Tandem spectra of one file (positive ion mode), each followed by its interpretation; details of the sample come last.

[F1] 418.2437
83.0492:5[C5H7O+] 101.0597:21[C5H9O2+] 111.0440:47[C6H7O2+] 129.0546:53[C6H9O3+] 147.0652:29[C6H11O4+] 183.1016:26[C10H15O3+] 201.1121:100[C10H17O4+] 255.1592:6[C14H23O4+] 329.1595:11 401.2172:28[C20H33O8+]
-> C20H32O8, [M+NH4]+: (AA-BD)2 cylic or an isomer (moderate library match). O=C1CCCCC(=O)OCCCCOC(=O)CCCCC(=O)OCCCCO1. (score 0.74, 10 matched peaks). It comes off at 585 s.

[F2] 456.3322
107.0856:32[C8H11+] 123.1168:29[C9H15+] 151.1118:24[C10H15O+] 153.0911:99[C9H13O2+] 169.1224:100[C10H17O2+] 179.1067:24[C11H15O2+] 209.1537:40[C13H21O2+] 215.1278:25[C11H19O4+] 253.1800:29[C15H25O3+] 456.3278:32[C25H46NO6+ (precursor)]
-> The ion is C25H46NO6+. It comes off at 586 s.

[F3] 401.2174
83.0493:11[C5H7O+] 101.0598:37[C5H9O2+] 107.0856:3 111.0441:71[C6H7O2+] 129.0547:73[C6H9O3+] 147.0653:40[C6H11O4+] 183.1017:32[C10H15O3+] 201.1123:100[C10H17O4+] 255.1589:7[C14H23O4+] 329.1608:3
-> The ion is C20H33O8+. It comes off at 587 s.

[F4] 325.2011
163.1118:10[C11H15O+] 209.1173:100[C12H17O3+] 222.0913:10 237.1123:75[C13H17O4+] 265.1801:24[C16H25O3+] 269.1385:14[C14H21O5+] 279.1960:20[C17H27O3+] 293.1753:17[C17H25O4+] 307.1912:38[C18H27O4+] 325.1985:13[C18H29O5+ (precursor)]
-> The ion is C18H29O5+. It comes off at 591 s.

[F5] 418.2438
83.0493:5[C5H7O+] 101.0598:21[C5H9O2+] 111.0441:49[C6H7O2+] 129.0547:57[C6H9O3+] 147.0652:31[C6H11O4+] 183.1017:26[C10H15O3+] 201.1122:100[C10H17O4+] 255.1592:5[C14H23O4+] 329.1597:11 401.2174:26[C20H33O8+]
-> Level 3: C20H32O8 | [M+NH4]+ | (AA-BD)2 cylic or isomer | O=C1CCCCC(=O)OCCCCOC(=O)CCCCC(=O)OCCCCO1. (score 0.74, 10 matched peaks). It comes off at 591 s.

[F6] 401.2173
83.0493:11[C5H7O+] 101.0598:38[C5H9O2+] 107.0856:3 111.0441:72[C6H7O2+] 129.0547:74[C6H9O3+] 147.0653:41[C6H11O4+] 183.1018:31[C10H15O3+] 201.1123:100[C10H17O4+] 255.1592:6[C14H23O4+] 401.2214:4[C20H33O8+ (precursor)]
-> The ion is C20H33O8+. Likely class: Carboxylic acids and derivatives. It comes off at 592 s.

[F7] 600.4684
85.1013:16[C6H13+] 87.0442:7[C4H7O2+] 89.0598:100[C4H9O2+] 97.1012:4[C7H13+] 101.0598:9[C5H9O2+] 117.0910:8[C6H13O2+] 133.0859:53[C6H13O3+] 177.1122:15[C8H17O4+] 257.2477:7[C16H33O2+] 583.4418:5[C30H63O10+]
-> Likely formula C30H62O10 ([M+NH4]+, ion C30H66NO10+). It comes off at 596 s.
Candidates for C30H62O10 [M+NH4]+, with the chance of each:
- 0.51 CCCCCCCCCCOCC(C)OCC(C)OCCOCCOCCOCCOCCOCCOCCO
- 0.03 Polidocanol, CCCCCCCCCCCCOCCOCCOCCOCCOCCOCCOCCOCCOCCO
- 0.46 not listed

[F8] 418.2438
83.0493:5[C5H7O+] 101.0598:21[C5H9O2+] 111.0441:47[C6H7O2+] 129.0547:54[C6H9O3+] 147.0652:30[C6H11O4+] 183.1017:25[C10H15O3+] 201.1122:100[C10H17O4+] 255.1591:6[C14H23O4+] 329.1597:11 401.2173:27[C20H33O8+]
-> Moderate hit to (AA-BD)2 cylic, O=C1CCCCC(=O)OCCCCOC(=O)CCCCC(=O)OCCCCO1; C20H32O8 as [M+NH4]+. The formula is firmer than the structure. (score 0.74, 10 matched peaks). It comes off at 597 s.

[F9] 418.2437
101.0597:21[C5H9O2+] 111.0441:47[C6H7O2+] 129.0546:54[C6H9O3+] 147.0652:31[C6H11O4+] 183.1016:26[C10H15O3+] 201.1122:100[C10H17O4+] 255.1592:6[C14H23O4+] 277.1435:7 329.1596:11 401.2173:26[C20H33O8+]
-> [M+NH4]+ of C20H32O8. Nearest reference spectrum (AA-BD)2 cylic, O=C1CCCCC(=O)OCCCCOC(=O)CCCCC(=O)OCCCCO1; the fit is partial, so an isomer is as likely. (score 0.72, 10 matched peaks). It comes off at 602 s.

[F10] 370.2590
81.0702:32[C6H9+] 95.0856:30[C7H11+] 133.1013:26[C10H13+] 275.1646:41[C17H23O3+] 275.2008:30[C18H27O2+] 279.1958:40[C17H27O3+] 293.1773:30 328.2493:47[C18H34NO4+] 352.2982:28 370.2582:100[C20H36NO5+ (precursor)]
-> The ion is C20H36NO5+. It comes off at 605 s.

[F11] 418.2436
83.0493:5[C5H7O+] 101.0597:20[C5H9O2+] 111.0441:46[C6H7O2+] 129.0546:51[C6H9O3+] 147.0652:29[C6H11O4+] 183.1016:26[C10H15O3+] 201.1121:100[C10H17O4+] 255.1592:6[C14H23O4+] 329.1596:11 401.2172:26[C20H33O8+]
-> [M+NH4]+ of C20H32O8. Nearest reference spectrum (AA-BD)2 cylic, O=C1CCCCC(=O)OCCCCOC(=O)CCCCC(=O)OCCCCO1; the fit is partial, so an isomer is as likely. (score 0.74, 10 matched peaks). It comes off at 608 s.

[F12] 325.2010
111.0441:5[C6H7O2+] 131.1068:3 153.0547:8[C8H9O3+] 181.0496:5[C9H9O4+] 191.1067:5[C12H15O2+] 209.1173:100[C12H17O3+] 237.1123:94[C13H17O4+] 269.1384:20[C14H21O5+] 293.1750:8[C17H25O4+] 325.2010:5[C18H29O5+ (precursor)]
-> Tentative composition C18H29O5+. It comes off at 612 s.

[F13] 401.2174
83.0493:12[C5H7O+] 85.0286:100[C4H5O2+] 101.0598:37[C5H9O2+] 111.0441:76[C6H7O2+] 129.0547:77[C6H9O3+] 147.0653:43[C6H11O4+] 183.1017:33[C10H15O3+] 201.1122:99[C10H17O4+] 255.1591:7[C14H23O4+] 342.2723:6
-> The ion is C20H33O8+. It comes off at 613 s.

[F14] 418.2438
83.0493:5[C5H7O+] 101.0597:21[C5H9O2+] 111.0441:47[C6H7O2+] 129.0546:54[C6H9O3+] 147.0652:30[C6H11O4+] 183.1016:26[C10H15O3+] 201.1121:100[C10H17O4+] 255.1591:6[C14H23O4+] 329.1596:12 401.2171:28[C20H33O8+]
-> C20H32O8, [M+NH4]+: (AA-BD)2 cylic or an isomer (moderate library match). C1(=O)CCCCC(=O)OCCCCOC(=O)CCCCC(=O)OCCCCO1. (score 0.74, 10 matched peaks). It comes off at 614 s.

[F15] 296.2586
81.0714:47 95.0869:48 109.1027:50 123.1169:21[C9H15+] 127.1118:67[C8H15O+] 135.1169:39[C10H15+] 169.1225:35[C10H17O2+] 261.2215:31[C18H29O+] 279.2320:100[C18H31O2+] 296.2618:24[C18H34NO2+ (precursor)]
-> The ion is C18H34NO2+. It comes off at 618 s.

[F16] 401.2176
83.0493:10[C5H7O+] 85.0285:34[C4H5O2+] 95.0855:4 101.0597:38[C5H9O2+] 111.0441:72[C6H7O2+] 129.0546:74[C6H9O3+] 147.0652:40[C6H11O4+] 183.1017:31[C10H15O3+] 201.1122:100[C10H17O4+] 255.1590:6[C14H23O4+]
-> The ion is C20H33O8+. It comes off at 619 s.

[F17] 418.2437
83.0493:5[C5H7O+] 101.0597:20[C5H9O2+] 111.0441:48[C6H7O2+] 129.0546:53[C6H9O3+] 147.0652:29[C6H11O4+] 183.1016:26[C10H15O3+] 201.1121:100[C10H17O4+] 255.1591:6[C14H23O4+] 329.1595:11 401.2172:26[C20H33O8+]
-> Formula C20H32O8, ion [M+NH4]+. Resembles (AA-BD)2 cylic (O=C1CCCCC(=O)OCCCCOC(=O)CCCCC(=O)OCCCCO1) but not peak for peak; possibly an isomer. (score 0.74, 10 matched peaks). It comes off at 620 s.

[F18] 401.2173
83.0493:9[C5H7O+] 85.0285:18[C4H5O2+] 101.0598:36[C5H9O2+] 111.0441:74[C6H7O2+] 129.0546:72[C6H9O3+] 147.0652:39[C6H11O4+] 183.1017:30[C10H15O3+] 201.1122:100[C10H17O4+] 255.1588:7[C14H23O4+] 329.1607:3
-> The ion is C20H33O8+. Likely class: Carboxylic acids and derivatives. It comes off at 625 s.

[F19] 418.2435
83.0493:5[C5H7O+] 101.0598:21[C5H9O2+] 111.0441:46[C6H7O2+] 129.0546:53[C6H9O3+] 147.0652:31[C6H11O4+] 183.1016:26[C10H15O3+] 201.1122:100[C10H17O4+] 255.1591:6[C14H23O4+] 329.1597:11 401.2172:28[C20H33O8+]
-> Tentative: (AA-BD)2 cylic (C20H32O8, [M+NH4]+), O=C1CCCCC(=O)OCCCCOC(=O)CCCCC(=O)OCCCCO1, or a close isomer. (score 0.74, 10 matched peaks). It comes off at 626 s.

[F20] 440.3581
85.1013:19[C6H13+] 89.0598:100[C4H9O2+] 133.0860:54[C6H13O3+] 177.1122:14[C8H17O4+] 195.1228:2 229.2162:6[C14H29O2+] 239.1491:3 273.2426:3 283.1753:19[C12H27O7+] 423.3319:15[C22H47O7+]
-> Likely formula C22H46O7 ([M+NH4]+, ion C22H50NO7+). It comes off at 627 s.
Candidates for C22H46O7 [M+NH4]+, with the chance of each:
- 0.45 CCCCCCCCCCOCCOCCOCCOCCOCCOCCO
- 0.06 CC(C)CCCCCCCOCCOCCOCCOCCOCCOCCO
- 0.49 not listed

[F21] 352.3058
83.0857:3 85.1013:21[C6H13+] 89.0598:100 107.0703:5[C4H11O3+] 133.0860:41 151.0966:6[C6H15O4+] 177.1122:9 195.1228:38[C8H19O5+] 229.2164:4 335.2794:41[C18H39O5+]
-> Likely formula C18H38O5 ([M+NH4]+, ion C18H42NO5+). Likely class: Organooxygen compounds. It comes off at 628 s.
Candidates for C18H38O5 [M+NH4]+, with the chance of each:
- 0.37 2-[2-[2-(2-decoxyethoxy)ethoxy]ethoxy]ethanol, CCCCCCCCCCOCCOCCOCCOCCO
- 0.05 2-[2-[2-[2-(8-methylnonoxy)ethoxy]ethoxy]ethoxy]ethanol, CC(C)CCCCCCCOCCOCCOCCOCCO
- 0.58 not listed

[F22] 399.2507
83.0857:25[C6H11+] 98.9842:18[H4O4P+] 101.0961:25[C6H13O+ from *CCOCCCC] 124.9999:7[C2H6O4P+] 143.0105:18[C2H8O5P+] 199.0730:100[C6H16O5P+] 225.0888:2[C8H18O5P+] 243.0993:3[C8H20O6P+] 299.1620:37[C12H28O6P+ from *OP(=O)(OCCOCCCC)OCCOCCCC] 399.2510:6[C18H40O7P+ (precursor)]
-> Putatively Tri(butoxyethyl)phosphate (C18H39O7P, [M+H]+): CCCCOCCOP(=O)(OCCOCCCC)OCCOCCCC. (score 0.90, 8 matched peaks). It comes off at 630 s.

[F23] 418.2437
83.0493:5[C5H7O+] 101.0597:21[C5H9O2+] 111.0441:45[C6H7O2+] 129.0546:53[C6H9O3+] 147.0652:30[C6H11O4+] 183.1016:25[C10H15O3+] 201.1121:100[C10H17O4+] 255.1591:6[C14H23O4+] 329.1597:11 401.2173:29[C20H33O8+]
-> C20H32O8, [M+NH4]+: (AA-BD)2 cylic or an isomer (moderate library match). O=C1CCCCC(=O)OCCCCOC(=O)CCCCC(=O)OCCCCO1. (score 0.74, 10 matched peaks). It comes off at 632 s.

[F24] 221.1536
107.0856:10[C8H11+] 119.0856:5[C9H11+] 147.0805:5[C10H11O+] 153.0911:29[C9H13O2+] 165.0911:33[C10H13O2+] 179.1431:8[C12H19O+] 185.1325:5[C14H17+] 193.1587:37[C13H21O+] 203.1431:12[C14H19O+] 221.1537:100[C14H21O2+ (precursor)]
-> The ion is C14H21O2+. It comes off at 634 s.

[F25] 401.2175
83.0493:10[C5H7O+] 89.0598:6[C4H9O2+] 101.0598:38[C5H9O2+] 111.0441:73[C6H7O2+] 129.0547:74[C6H9O3+] 147.0652:42[C6H11O4+] 183.1017:33[C10H15O3+] 201.1122:100[C10H17O4+] 255.1590:7[C14H23O4+] 272.1576:10
-> The ion is C20H33O8+. It comes off at 636 s.

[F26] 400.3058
89.0598:39 93.0699:11[C7H9+] 121.0648:60[C8H9O+] 133.0860:21 165.0911:41[C10H13O2+] 199.0732:17 209.1171:10[C12H17O3+] 271.1542:100[C14H23O5+] 311.2945:19[C20H39O2+] 383.2806:10[C22H39O5+]
-> The ion is C22H42NO5+. It comes off at 637 s.

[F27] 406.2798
111.0077:5[C5H3O3+] 129.0183:100[C5H5O4+] 137.0963:2 139.0027:4 157.0132:6[C6H5O5+] 185.0810:82[C9H13O4+] 213.0762:1 251.0067:2 259.1542:29[C13H23O5+] 361.2213:2
-> Likely formula C20H36O7 ([M+NH4]+, ion C20H40NO7+). It comes off at 638 s.
Candidates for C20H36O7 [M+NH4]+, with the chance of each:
- 0.28 CCCCCCOC(=O)C(O)(CC(=O)OCCCC)CC(=O)OCCCC
- 0.15 CCCCCCOC(=O)CC(O)(CC(=O)OCCCC)C(=O)OCCCC (in silico)
- 0.04 tributyl 2-ethoxypropane-1,2,3-tricarboxylate, CCCCOC(=O)CC(CC(=O)OCCCC)(OCC)C(=O)OCCCC
- 0.53 not listed

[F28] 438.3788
85.1013:37[C6H13+] 89.0598:100 131.1067:15[C7H15O2+] 133.0860:9 147.1017:6[C7H15O3+] 177.1123:10 229.2165:33[C14H29O2+] 273.2427:7 393.3214:40[C21H45O6+] 438.3791:13[C23H52NO6+ (precursor)]
-> Likely formula C23H48O6 ([M+NH4]+, ion C23H52NO6+). It comes off at 639 s.

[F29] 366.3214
83.0857:12[C6H11+] 85.1013:100[C6H13+] 89.0597:85 99.1168:11[C7H15+] 117.0910:11[C6H13O2+] 133.0859:33 141.1637:12[C10H21+] 185.1900:12[C12H25O+] 273.2424:15[C16H33O3+] 349.2949:37[C19H41O5+]
-> Likely formula C19H40O5 ([M+NH4]+, ion C19H44NO5+). It comes off at 640 s.

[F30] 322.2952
83.0856:7[C6H11+] 85.1013:30[C6H13+] 87.0441:8[C4H7O2+] 89.0597:100 97.1011:3 131.1066:14[C7H15O2+] 147.1015:6[C7H15O3+] 229.2162:12[C14H29O2+] 287.2580:5[C17H35O3+] 305.2685:9[C17H37O4+]
-> Likely formula C17H36O4 ([M+NH4]+, ion C17H40NO4+). It comes off at 641 s.
Candidates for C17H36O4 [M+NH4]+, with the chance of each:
- 0.16 CCCCCCCCCCOCCOCCOCC(C)O (in silico)
- 0.84 not listed

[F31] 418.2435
83.0493:5[C5H7O+] 101.0598:21[C5H9O2+] 111.0441:47[C6H7O2+] 129.0546:54[C6H9O3+] 147.0653:31[C6H11O4+] 183.1017:28[C10H15O3+] 201.1122:100[C10H17O4+] 255.1591:6[C14H23O4+] 329.1596:12 401.2173:28[C20H33O8+]
-> Formula C20H32O8, ion [M+NH4]+. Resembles (AA-BD)2 cylic (C1CCCOC(=O)CCCCC(=O)OCCCCOC(=O)CCCCC(=O)O1) but not peak for peak; possibly an isomer. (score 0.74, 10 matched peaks). It comes off at 641 s.

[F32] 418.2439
83.0493:5[C5H7O+] 101.0598:19[C5H9O2+] 111.0441:48[C6H7O2+] 129.0546:54[C6H9O3+] 147.0652:30[C6H11O4+] 183.1017:26[C10H15O3+] 201.1122:100[C10H17O4+] 255.1592:6[C14H23O4+] 329.1597:10 401.2173:28[C20H33O8+]
-> [M+NH4]+ of C20H32O8. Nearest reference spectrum (AA-BD)2 cylic, O=C1CCCCC(=O)OCCCCOC(=O)CCCCC(=O)OCCCCO1; the fit is partial, so an isomer is as likely. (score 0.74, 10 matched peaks). It comes off at 647 s.

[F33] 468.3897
83.0857:6[C6H11+] 85.1013:45[C6H13+] 87.0442:7[C4H7O2+] 89.0598:100 131.1067:14[C7H15O2+] 141.1638:5[C10H21+] 177.1122:7 229.2164:27[C14H29O2+] 273.2425:8 451.3632:6[C24H51O7+]
-> Likely formula C24H50O7 ([M+NH4]+, ion C24H54NO7+). It comes off at 650 s.

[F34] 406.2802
81.0702:5[C6H9+] 95.0854:5[C7H11+] 111.0077:6[C5H3O3+] 129.0182:100[C5H5O4+] 157.0134:7[C6H5O5+] 185.0810:84[C9H13O4+] 259.1540:28[C13H23O5+] 281.2460:5 329.2114:5 361.0814:5
-> Likely formula C20H36O7 ([M+NH4]+, ion C20H40NO7+). It comes off at 650 s.
Candidates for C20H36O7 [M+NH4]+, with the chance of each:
- 0.28 CCCCCCOC(=O)C(O)(CC(=O)OCCCC)CC(=O)OCCCC
- 0.15 CCCCCCOC(=O)CC(O)(CC(=O)OCCCC)C(=O)OCCCC (in silico)
- 0.04 tributyl 2-ethoxypropane-1,2,3-tricarboxylate, CCCCOC(=O)CC(CC(=O)OCCCC)(OCC)C(=O)OCCCC
- 0.53 not listed

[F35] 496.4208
85.1013:48[C6H13+] 89.0598:100 131.1068:18[C7H15O2+] 133.0860:11 141.1637:9[C10H21+] 177.1126:9 229.2165:43[C14H29O2+] 273.2426:20 451.3633:18[C24H51O7+] 496.4178:17[C26H58NO7+ (precursor)]
-> Likely formula C26H54O7 ([M+NH4]+, ion C26H58NO7+). It comes off at 652 s.

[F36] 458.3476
89.0598:92 93.0699:21[C7H9+] 121.0648:100[C8H9O+] 133.0860:67 165.0912:61[C10H13O2+] 181.1586:21[C12H21O+] 209.1174:22[C12H17O3+] 255.1960:40[C15H27O3+] 315.1806:96[C16H27O6+] 441.3210:20[C25H45O6+]
-> The ion is C25H48NO6+. Likely class: Benzene and substituted derivatives. It comes off at 652 s.

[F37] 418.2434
83.0493:5[C5H7O+] 101.0598:22[C5H9O2+] 111.0441:48[C6H7O2+] 129.0547:54[C6H9O3+] 147.0652:30[C6H11O4+] 183.1017:26[C10H15O3+] 201.1122:100[C10H17O4+] 255.1592:6[C14H23O4+] 329.1598:12 401.2173:27[C20H33O8+]
-> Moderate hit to (AA-BD)2 cylic, C1CCOC(=O)CCCCC(=O)OCCCCOC(=O)CCCCC(=O)OC1; C20H32O8 as [M+NH4]+. The formula is firmer than the structure. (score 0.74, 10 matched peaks). It comes off at 653 s.

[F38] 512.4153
85.1013:11[C6H13+] 87.0442:4[C4H7O2+] 89.0598:100[C4H9O2+] 117.0909:3[C6H13O2+] 133.0860:76[C6H13O3+] 177.1122:16[C8H17O4+] 221.1383:3[C10H21O5+] 239.1492:4[C10H23O6+] 283.1751:4[C12H27O7+] 327.2015:38[C14H31O8+]
-> Level 3: related to the [M+NH4]+ ion of Polidocanol, CCCCCCCCCCCCOCCOCCOCCOCCOCCOCCOCCOCCOCCO, with -C4H8O2 (-88.0524 Da). So [M+NH4]+ of C26H54O8. Treat the relationship as a lead only. It comes off at 654 s.

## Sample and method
Source given for the study: environmental samples
Instrument: Q Exactive
Study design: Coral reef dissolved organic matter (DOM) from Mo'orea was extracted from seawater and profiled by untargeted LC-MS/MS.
Material: seawater DOM (PPL extract)
Setting: coral reef, Mo'orea
Method: Q Exactive LC-MS/MS, PPL extract
Study: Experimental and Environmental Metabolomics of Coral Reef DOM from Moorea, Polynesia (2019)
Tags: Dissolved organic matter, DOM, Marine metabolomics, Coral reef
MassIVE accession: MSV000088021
